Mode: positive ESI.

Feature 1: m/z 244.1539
* 71.0495 -> 11.9 (C4H7O+);
* 81.0701 -> 9.3 (C6H9+);
* 93.0699 -> 11.5 (C7H9+);
* 95.0856 -> 11.6 (C7H11+);
* 99.0441 -> 20.7 (C5H7O2+);
* 107.0855 -> 11.8 (C8H11+);
* 133.1012 -> 16.2 (C10H13+);
* 135.1168 -> 17.6 (C10H15+);
* 139.1118 -> 10.0 (C9H15O+);
* 163.1118 -> 32.1 (C11H15O+);
* 173.1324 -> 10.8;
* 181.1222 -> 9.3 (C11H17O2+);
* 227.1280 -> 100.0 (C12H19O4+);
* 228.1313 -> 14.3
Composition C12H22NO4+; not identified further. RT = 164 s

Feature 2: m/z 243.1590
* 71.0494 -> 55.0 (C4H7O+);
* 81.0700 -> 22.9 (C6H9+);
* 93.0699 -> 28.2 (C7H9+);
* 95.0855 -> 21.1 (C7H11+);
* 99.0441 -> 100.0 (C5H7O2+);
* 107.0855 -> 34.9 (C8H11+);
* 109.0648 -> 31.6 (C7H9O+);
* 123.0804 -> 22.6 (C8H11O+);
* 133.1012 -> 74.8 (C10H13+);
* 139.1117 -> 47.7 (C9H15O+);
* 173.1325 -> 49.7;
* 191.1430 -> 37.2;
* 209.1536 -> 40.8;
* 227.1280 -> 63.7 (C12H19O4+)
Ion C13H23O4+, likely [M+H]+ of C13H22O4; structure open. RT = 165 s

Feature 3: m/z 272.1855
* 81.0700 -> 100.0 (C6H9+);
* 93.0700 -> 83.8 (C7H9+);
* 95.0855 -> 99.0 (C7H11+);
* 97.0648 -> 90.0 (C6H9O+);
* 107.0854 -> 89.8 (C8H11+);
* 109.1012 -> 86.9 (C8H13+);
* 119.0857 -> 78.1 (C9H11+);
* 121.1011 -> 88.9 (C9H13+);
* 125.0962 -> 96.9 (C8H13O+);
* 135.1165 -> 79.5 (C10H15+);
* 141.0909 -> 79.0 (C8H13O2+);
* 209.1538 -> 93.2 (C13H21O2+);
* 227.1278 -> 77.2 (C12H19O4+);
* 237.1479 -> 82.8 (C14H21O3+)
Composition C14H26NO4+; not identified further. RT = 164 s

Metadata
Sample origin: Homo sapiens
Mass spectrometer: Q Exactive
Sample metadata: extract: ethanol-water (9:1); method: C18 reverse phase, positive ESI, Q Exactive; material: oral cavity swab; time: day 1
Repository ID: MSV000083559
